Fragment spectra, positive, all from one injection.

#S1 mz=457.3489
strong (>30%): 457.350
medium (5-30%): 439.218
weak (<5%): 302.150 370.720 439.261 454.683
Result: No confident match or formula. Eluted at 5.2 min.

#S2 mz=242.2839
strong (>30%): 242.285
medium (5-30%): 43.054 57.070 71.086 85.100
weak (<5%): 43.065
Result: Composition C16H36N+; not identified further. Class: Organonitrogen compounds. Confidence 1.00. Eluted at 5.2 min.
Assigned peaks: 242.285 = C16H36N+ (precursor) | 71.086 = C5H11+ (C11H25N lost) | 57.070 = C4H9+ (C12H27N lost) | 43.054 = C3H7+ (C13H29N lost)

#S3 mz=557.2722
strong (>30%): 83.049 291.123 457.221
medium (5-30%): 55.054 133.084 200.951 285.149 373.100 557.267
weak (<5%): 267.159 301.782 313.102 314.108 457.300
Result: C29H42NaO9+; most likely C29H42O9 as [M+Na]+. No structure assigned. Confidence 0.91. Eluted at 5.2 min.
Assigned peaks: 557.267 = C29H42NaO9+ (precursor) | 313.102 = C16H18NaO5+ | 291.123 = C16H19O5+ | 285.149 = C18H21O3+ | 267.159 = C15H23O4+ | 133.084 = C6H13O3+ | 83.049 = C5H7O+ | 55.054 = C4H7+

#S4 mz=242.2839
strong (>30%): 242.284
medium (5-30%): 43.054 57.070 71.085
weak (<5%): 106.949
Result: Composition C16H36N+; not identified further. Class: Organonitrogen compounds. Confidence 1.00. Eluted at 5.5 min.
Assigned peaks: 242.284 = C16H36N+ (precursor) | 71.085 = C5H11+ (C11H25N lost) | 57.070 = C4H9+ (C12H27N lost) | 43.054 = C3H7+ (C13H29N lost)

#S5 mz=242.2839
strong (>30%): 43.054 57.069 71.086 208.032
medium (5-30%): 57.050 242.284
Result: Composition C16H36N+; not identified further. Class: Organonitrogen compounds. Confidence 1.00. Eluted at 5.4 min.
Assigned peaks: 242.284 = C16H36N+ (precursor) | 71.086 = C5H11+ (C11H25N lost) | 57.069 = C4H9+ (C12H27N lost) | 43.054 = C3H7+ (C13H29N lost)

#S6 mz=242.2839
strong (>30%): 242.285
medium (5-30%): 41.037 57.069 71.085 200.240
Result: Composition C16H36N+; not identified further. Class: Organonitrogen compounds. Confidence 1.00. Eluted at 5.4 min.
Assigned peaks: 242.285 = C16H36N+ (precursor) | 71.085 = C5H11+ (C11H25N lost) | 57.069 = C4H9+ (C12H27N lost)

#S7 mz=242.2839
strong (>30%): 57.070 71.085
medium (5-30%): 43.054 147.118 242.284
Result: Composition C16H36N+; not identified further. Class: Organonitrogen compounds. Confidence 1.00. Eluted at 5.4 min.
Assigned peaks: 242.284 = C16H36N+ (precursor) | 71.085 = C5H11+ (C11H25N lost) | 57.070 = C4H9+ (C12H27N lost) | 43.054 = C3H7+ (C13H29N lost)

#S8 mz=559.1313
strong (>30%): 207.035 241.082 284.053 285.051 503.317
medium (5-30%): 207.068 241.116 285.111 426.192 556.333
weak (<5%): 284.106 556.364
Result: No confident match or formula. Eluted at 5.4 min.

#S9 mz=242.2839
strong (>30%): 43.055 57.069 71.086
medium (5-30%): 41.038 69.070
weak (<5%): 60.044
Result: Composition C16H36N+; not identified further. Class: Organonitrogen compounds. Confidence 1.00. Eluted at 5.4 min.
Assigned peaks: 71.086 = C5H11+ (C11H25N lost) | 69.070 = C5H9+ (C11H27N lost) | 57.069 = C4H9+ (C12H27N lost) | 43.055 = C3H7+ (C13H29N lost) | 41.038 = C3H5+

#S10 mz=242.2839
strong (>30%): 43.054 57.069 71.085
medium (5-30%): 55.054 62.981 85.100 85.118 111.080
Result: Composition C16H36N+; not identified further. Class: Organonitrogen compounds. Confidence 1.00. Eluted at 5.5 min.
Assigned peaks: 85.100 = C6H13+ (C10H23N lost) | 71.085 = C5H11+ (C11H25N lost) | 57.069 = C4H9+ (C12H27N lost) | 55.054 = C4H7+ (C12H29N lost) | 43.054 = C3H7+ (C13H29N lost)

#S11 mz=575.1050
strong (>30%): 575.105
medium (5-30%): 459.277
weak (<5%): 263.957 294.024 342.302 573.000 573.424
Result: Not annotated. Eluted at 5.3 min.

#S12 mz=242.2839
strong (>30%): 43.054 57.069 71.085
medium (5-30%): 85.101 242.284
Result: Composition C16H36N+; not identified further. Class: Organonitrogen compounds. Confidence 1.00. Eluted at 5.5 min.
Assigned peaks: 242.284 = C16H36N+ (precursor) | 85.101 = C6H13+ (C10H23N lost) | 71.085 = C5H11+ (C11H25N lost) | 57.069 = C4H9+ (C12H27N lost) | 43.054 = C3H7+ (C13H29N lost)

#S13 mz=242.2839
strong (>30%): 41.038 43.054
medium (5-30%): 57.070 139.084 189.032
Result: Composition C16H36N+; not identified further. Class: Organonitrogen compounds. Confidence 1.00. Eluted at 5.4 min.
Assigned peaks: 57.070 = C4H9+ (C12H27N lost) | 43.054 = C3H7+ (C13H29N lost) | 41.038 = C3H5+

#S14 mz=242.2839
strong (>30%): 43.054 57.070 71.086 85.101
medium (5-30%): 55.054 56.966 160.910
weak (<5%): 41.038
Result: Composition C16H36N+; not identified further. Class: Organonitrogen compounds. Confidence 1.00. Eluted at 5.2 min.
Assigned peaks: 85.101 = C6H13+ (C10H23N lost) | 71.086 = C5H11+ (C11H25N lost) | 57.070 = C4H9+ (C12H27N lost) | 55.054 = C4H7+ (C12H29N lost) | 43.054 = C3H7+ (C13H29N lost) | 41.038 = C3H5+

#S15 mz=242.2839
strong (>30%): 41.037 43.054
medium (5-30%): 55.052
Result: Composition C16H36N+; not identified further. Class: Organonitrogen compounds. Confidence 1.00. Eluted at 5.2 min.
Assigned peaks: 43.054 = C3H7+ (C13H29N lost) | 41.037 = C3H5+

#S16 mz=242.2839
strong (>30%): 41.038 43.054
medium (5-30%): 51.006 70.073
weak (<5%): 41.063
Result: Composition C16H36N+; not identified further. Class: Organonitrogen compounds. Confidence 0.99. Eluted at 5.6 min.
Assigned peaks: 43.054 = C3H7+ (C13H29N lost) | 41.038 = C3H5+

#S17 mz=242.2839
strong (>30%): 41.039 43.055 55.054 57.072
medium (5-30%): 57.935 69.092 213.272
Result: Composition C16H36N+; not identified further. Class: Organonitrogen compounds. Confidence 1.00. Eluted at 5.2 min.
Assigned peaks: 55.054 = C4H7+ (C12H29N lost) | 43.055 = C3H7+ (C13H29N lost) | 41.039 = C3H5+

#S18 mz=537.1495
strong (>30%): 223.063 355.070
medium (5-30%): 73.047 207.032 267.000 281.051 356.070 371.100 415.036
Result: No annotation. Eluted at 5.3 min.

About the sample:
Source: Thapsia garganica
Preparation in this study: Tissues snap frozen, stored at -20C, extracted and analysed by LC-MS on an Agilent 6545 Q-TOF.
Title: Thapsia Chemical Defense
